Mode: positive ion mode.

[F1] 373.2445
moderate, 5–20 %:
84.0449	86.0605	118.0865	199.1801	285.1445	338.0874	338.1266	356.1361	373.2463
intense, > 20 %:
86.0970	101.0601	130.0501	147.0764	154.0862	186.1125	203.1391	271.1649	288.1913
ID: Ion C17H33N4O5+, likely [M+H]+ of C17H32N4O5; structure open. Class: Carboxylic acids and derivatives. It comes off at 2.5 min.
Structure candidates for C17H32N4O5 [M+H]+, most likely first: COC(=O)CCCNC(=O)CCCNC(=O)CCCNC(=O)CCCN (in silico), p=0.21; none of these, p=0.79

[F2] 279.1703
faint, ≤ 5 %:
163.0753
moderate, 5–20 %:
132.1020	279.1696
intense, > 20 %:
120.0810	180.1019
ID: Ion C15H23N2O3+, likely [M+H]+ of C15H22N2O3; structure open. Class: Carboxylic acids and derivatives. It comes off at 4.7 min.
Structure candidates for C15H22N2O3 [M+H]+, most likely first: COC(=O)C(Cc1ccccc1)NC(=O)C(N)C(C)C, p=0.18; none of these, p=0.82

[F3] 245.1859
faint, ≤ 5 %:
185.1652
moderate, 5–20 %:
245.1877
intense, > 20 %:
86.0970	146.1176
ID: Peaks explained: 185.1652 C10H21N2O+, 146.1176 C7H16NO2+, 86.0970 C5H12N+. Ion C12H25N2O3+, likely [M+H]+ of C12H24N2O3; structure open. Class: Carboxylic acids and derivatives. It comes off at 4.3 min.
Structure candidates for C12H24N2O3 [M+H]+, most likely first: COC(=O)C(CC(C)C)NC(=O)C(N)C(C)C, p=0.12; none of these, p=0.88

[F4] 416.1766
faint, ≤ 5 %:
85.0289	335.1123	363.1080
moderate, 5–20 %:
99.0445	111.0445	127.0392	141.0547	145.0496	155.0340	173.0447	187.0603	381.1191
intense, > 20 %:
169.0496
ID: Ion C15H30NO12+, likely [M+NH4]+ of C15H26O12; structure open. It comes off at 2.5 min.

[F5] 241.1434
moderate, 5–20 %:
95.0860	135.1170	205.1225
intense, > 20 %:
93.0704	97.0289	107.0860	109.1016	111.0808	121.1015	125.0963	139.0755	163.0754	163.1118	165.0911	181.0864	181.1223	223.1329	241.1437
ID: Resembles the [M+H]+ spectrum of 2-((1S)-1-Hydroxypentyl)-4-methoxy-2,3-dihydropyran-6-one (CCCCC(O)C1CC(OC)=CC(=O)O1, m/z 215.1278); the precursor differs by +C2H2. Ion C13H21O4+, neutral C13H20O4. The link is tentative. It comes off at 5.0 min.

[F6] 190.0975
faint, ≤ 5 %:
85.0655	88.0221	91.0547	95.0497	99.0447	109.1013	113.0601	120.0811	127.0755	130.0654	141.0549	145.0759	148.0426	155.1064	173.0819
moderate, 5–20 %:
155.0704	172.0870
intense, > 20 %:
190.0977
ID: Ion formula C10H12N3O+; adduct and structure open. It comes off at 3.7 min.

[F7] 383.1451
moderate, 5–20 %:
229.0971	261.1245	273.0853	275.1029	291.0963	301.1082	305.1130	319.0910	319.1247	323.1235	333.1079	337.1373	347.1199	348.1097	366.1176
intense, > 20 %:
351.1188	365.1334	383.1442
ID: Fragment formulas: 351.1188 C16H19N2O7+, 333.1079 C16H17N2O6+, 275.1029 C14H15N2O4+. Ion C17H23N2O8+, likely [M+H]+ of C17H22N2O8; structure open. It comes off at 2.9 min.

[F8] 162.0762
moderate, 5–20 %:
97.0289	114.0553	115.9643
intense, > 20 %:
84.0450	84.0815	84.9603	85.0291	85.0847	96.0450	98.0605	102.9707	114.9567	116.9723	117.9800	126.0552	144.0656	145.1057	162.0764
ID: Ion formula C6H12NO4+; adduct and structure open. Class: Organooxygen compounds. It comes off at 0.5 min.

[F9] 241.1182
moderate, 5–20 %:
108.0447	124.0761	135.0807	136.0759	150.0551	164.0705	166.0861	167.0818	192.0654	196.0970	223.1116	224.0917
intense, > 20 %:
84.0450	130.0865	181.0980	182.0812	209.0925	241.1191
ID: Peaks explained: 209.0925 C10H13N2O3+, 130.0865 C6H12NO2+. Ion C11H17N2O4+, likely [M+H]+ of C11H16N2O4; structure open. Class: Carboxylic acids and derivatives. It comes off at 3.0 min.

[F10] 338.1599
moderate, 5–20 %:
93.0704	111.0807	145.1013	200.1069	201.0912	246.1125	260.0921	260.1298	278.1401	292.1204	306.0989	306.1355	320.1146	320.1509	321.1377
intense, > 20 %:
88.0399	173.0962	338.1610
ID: Fragments: 320.1509 C17H22NO5+, 306.1355 C16H20NO5+, 278.1401 C15H20NO4+, 201.0912 C13H13O2+, 173.0962 C12H13O+, 88.0399 C3H6NO2+. Ion formula C17H24NO6+; adduct and structure open. It comes off at 4.4 min.

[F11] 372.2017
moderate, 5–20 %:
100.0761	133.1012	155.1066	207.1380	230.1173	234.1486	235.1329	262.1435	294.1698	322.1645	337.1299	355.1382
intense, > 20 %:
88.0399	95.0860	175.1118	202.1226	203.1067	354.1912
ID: Main product ions: 354.1912 C18H28NO6+, 203.1067 C13H15O2+, 202.1226 C13H16NO+, 175.1118 C12H15O+, 95.0860 C7H11+, 88.0399 C3H6NO2+. Ion formula C18H30NO7+; adduct and structure open. It comes off at 4.3 min.

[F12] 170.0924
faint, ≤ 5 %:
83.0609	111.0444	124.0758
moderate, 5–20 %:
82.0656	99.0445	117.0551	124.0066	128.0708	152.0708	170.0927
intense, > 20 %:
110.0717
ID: Ion C7H12N3O2+, likely [M+H]+ of C7H11N3O2; structure open. It comes off at 0.6 min.
Structure candidates for C7H11N3O2 [M+H]+, most likely first: Histidine methyl ester, COC(=O)C(N)Cc1c[nH]cn1, p=0.07; CC(=O)OC(N)Cc1cnc[nH]1 (in silico), p=0.05; none of these, p=0.88

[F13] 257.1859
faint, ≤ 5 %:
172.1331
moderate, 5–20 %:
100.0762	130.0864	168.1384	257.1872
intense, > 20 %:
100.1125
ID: Ion C13H25N2O3+, likely [M+H]+ of C13H24N2O3; structure open. Class: Carboxylic acids and derivatives. It comes off at 3.7 min.
Structure candidates for C13H24N2O3 [M+H]+, most likely first: CCC(C)C(NC)C(=O)N1CCCC1C(=O)OC (in silico), p=0.12; none of these, p=0.88

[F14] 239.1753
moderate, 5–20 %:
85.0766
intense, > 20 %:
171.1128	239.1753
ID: Ion formula C13H23N2O2+; adduct and structure open. This ion alone may not settle the call. It comes off at 3.7 min.

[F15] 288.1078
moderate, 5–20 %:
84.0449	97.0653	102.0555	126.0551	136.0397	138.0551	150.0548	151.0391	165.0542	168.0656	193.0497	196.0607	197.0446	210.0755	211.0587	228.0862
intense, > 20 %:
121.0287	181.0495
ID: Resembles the [M+H-2H2O]+ spectrum of N-acetylneuraminate (CC(=O)NC1C(O)CC(O)(C(=O)O)OC1C(O)C(O)CO, m/z 274.0921); the precursor differs by +CH2. Ion formula C12H18NO7+. The link is tentative. It comes off at 1.0 min.

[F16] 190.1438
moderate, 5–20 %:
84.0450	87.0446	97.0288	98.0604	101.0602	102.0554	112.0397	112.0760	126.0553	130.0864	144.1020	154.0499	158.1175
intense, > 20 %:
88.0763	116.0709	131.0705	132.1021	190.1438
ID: Peaks explained: 132.1021 C6H14NO2+, 131.0705 C6H11O3+, 116.0709 C5H10NO2+, 88.0763 C4H10NO+. Ion formula C9H20NO3+; adduct and structure open. It comes off at 0.9 min.
Structure candidates for C9H20NO3 [M]+, most likely first: [(2R)-4-ethoxy-2-hydroxy-4-oxobutyl]-trimethylazanium, CCOC(=O)CC(O)C[N+](C)(C)C, p=0.09; CC(O)CC(=O)OCC[N+](C)(C)C (in silico), p=0.06; C[N+](C)(C)CCCC(=O)OCCO (in silico), p=0.03; none of these, p=0.82

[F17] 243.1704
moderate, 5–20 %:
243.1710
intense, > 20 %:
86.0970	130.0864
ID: Fragment formulas: 130.0864 C6H12NO2+, 86.0970 C5H12N+. Ion C12H23N2O3+, likely [M+H]+ of C12H22N2O3; structure open. Class: Carboxylic acids and derivatives. It comes off at 3.8 min.

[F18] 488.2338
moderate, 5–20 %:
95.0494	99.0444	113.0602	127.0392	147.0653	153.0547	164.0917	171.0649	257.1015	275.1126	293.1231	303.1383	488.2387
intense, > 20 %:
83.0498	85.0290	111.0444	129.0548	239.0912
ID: Fragment formulas: 239.0912 C12H15O5+, 153.0547 C8H9O3+, 129.0548 C6H9O3+, 111.0444 C6H7O2+, 85.0290 C4H5O2+, 83.0498 C5H7O+. Ion C19H38NO13+, likely [M+NH4]+ of C19H34O13; structure open. Class: Organooxygen compounds. It comes off at 2.3 min.

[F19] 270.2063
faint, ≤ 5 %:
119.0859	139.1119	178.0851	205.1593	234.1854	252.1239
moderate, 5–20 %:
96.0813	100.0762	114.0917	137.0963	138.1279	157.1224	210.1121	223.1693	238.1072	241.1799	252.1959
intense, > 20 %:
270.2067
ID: Ion formula C15H28NO3+; adduct and structure open. It comes off at 5.0 min.

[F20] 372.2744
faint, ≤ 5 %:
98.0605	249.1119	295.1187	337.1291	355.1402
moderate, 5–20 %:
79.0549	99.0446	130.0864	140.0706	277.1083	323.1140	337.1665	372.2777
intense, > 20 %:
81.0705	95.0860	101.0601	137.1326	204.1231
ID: Ion formula C20H38NO5+; adduct and structure open. It comes off at 6.4 min.

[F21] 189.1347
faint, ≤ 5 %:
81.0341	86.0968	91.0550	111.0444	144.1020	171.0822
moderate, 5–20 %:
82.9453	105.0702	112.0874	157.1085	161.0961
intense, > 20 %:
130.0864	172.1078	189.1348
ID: Ion C7H17N4O2+, likely [M+H]+ of C7H16N4O2; structure open. Class: Carboxylic acids and derivatives. It comes off at 0.6 min.
Structure candidates for C7H16N4O2 [M+H]+, most likely first: Arginine methyl ester, COC(=O)C(N)CCCN=C(N)N, p=0.29; none of these, p=0.71

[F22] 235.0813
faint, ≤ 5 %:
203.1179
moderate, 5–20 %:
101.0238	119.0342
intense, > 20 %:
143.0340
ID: Ion C9H15O7+, likely [M+H]+ of C9H14O7; structure open. Class: Carboxylic acids and derivatives. It comes off at 3.7 min.
Structure candidates for C9H14O7 [M+H]+, most likely first: Trimethyl citrate, COC(=O)CC(O)(CC(=O)OC)C(=O)OC, p=0.30; 3-ethoxycarbonyl-3-hydroxy-5-methoxy-5-oxopentanoic acid, CCOC(=O)C(O)(CC(=O)O)CC(=O)OC, p=0.05; none of these, p=0.65

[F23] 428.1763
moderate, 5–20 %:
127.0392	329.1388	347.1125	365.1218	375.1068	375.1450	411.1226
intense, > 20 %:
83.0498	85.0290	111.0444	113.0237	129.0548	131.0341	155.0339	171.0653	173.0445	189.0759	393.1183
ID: Assigned ions: 189.0759 C8H13O5+, 111.0444 C6H7O2+. Ion C16H30NO12+, likely [M+NH4]+ of C16H26O12; structure open. Class: Organooxygen compounds. It comes off at 3.7 min.

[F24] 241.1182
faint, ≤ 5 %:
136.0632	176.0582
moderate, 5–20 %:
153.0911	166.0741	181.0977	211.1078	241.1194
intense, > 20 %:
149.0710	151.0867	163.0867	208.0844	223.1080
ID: Fragment formulas: 223.1080 C11H15N2O3+, 211.1078 C10H15N2O3+, 181.0977 C9H13N2O2+, 163.0867 C9H11N2O+, 151.0867 C8H11N2O+, 149.0710 C8H9N2O+. Ion C11H17N2O4+, likely [M+H]+ of C11H16N2O4; structure open. Class: Benzene and substituted derivatives. It comes off at 2.3 min.

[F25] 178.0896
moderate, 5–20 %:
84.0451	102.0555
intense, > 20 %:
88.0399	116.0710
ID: Main product ions: 116.0710 C5H10NO2+, 102.0555 C4H8NO2+, 88.0399 C3H6NO2+, 84.0451 C4H6NO+. Ion formula C7H16NO2S+; adduct and structure open. It comes off at 0.6 min.
Structure candidates for C7H16NO2S [M]+, most likely first: (3-amino-4-methoxy-4-oxobutyl)-dimethylsulfanium, COC(=O)C(N)CC[S+](C)C, p=0.31; none of these, p=0.69

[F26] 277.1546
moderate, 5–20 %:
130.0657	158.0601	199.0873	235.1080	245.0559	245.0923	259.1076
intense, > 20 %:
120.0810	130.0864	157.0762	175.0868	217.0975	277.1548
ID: Best ion formula, uncertain: C15H21N2O3+. It comes off at 4.4 min.

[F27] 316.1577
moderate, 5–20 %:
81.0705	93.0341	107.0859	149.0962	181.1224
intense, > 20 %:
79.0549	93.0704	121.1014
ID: Ion formula C15H26NO4S+; adduct and structure open. It comes off at 6.6 min.

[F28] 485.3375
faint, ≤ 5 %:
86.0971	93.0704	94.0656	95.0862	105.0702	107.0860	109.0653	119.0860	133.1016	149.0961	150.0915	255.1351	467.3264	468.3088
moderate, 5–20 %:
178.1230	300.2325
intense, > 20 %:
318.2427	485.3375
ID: Ion formula C29H45N2O4+; adduct and structure open. It comes off at 4.8 min.

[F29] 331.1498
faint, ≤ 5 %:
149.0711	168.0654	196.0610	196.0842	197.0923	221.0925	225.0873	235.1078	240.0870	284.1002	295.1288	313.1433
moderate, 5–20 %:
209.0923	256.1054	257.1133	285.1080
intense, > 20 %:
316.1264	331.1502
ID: Fragment formulas: 285.1080 C12H17N2O6+, 257.1133 C11H17N2O5+. Ion C14H23N2O7+, likely [M+H]+ of C14H22N2O7; structure open. Class: Carboxylic acids and derivatives. It comes off at 1.1 min.

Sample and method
Source given for the study: environmental samples
MS platform: Q Exactive
Preparation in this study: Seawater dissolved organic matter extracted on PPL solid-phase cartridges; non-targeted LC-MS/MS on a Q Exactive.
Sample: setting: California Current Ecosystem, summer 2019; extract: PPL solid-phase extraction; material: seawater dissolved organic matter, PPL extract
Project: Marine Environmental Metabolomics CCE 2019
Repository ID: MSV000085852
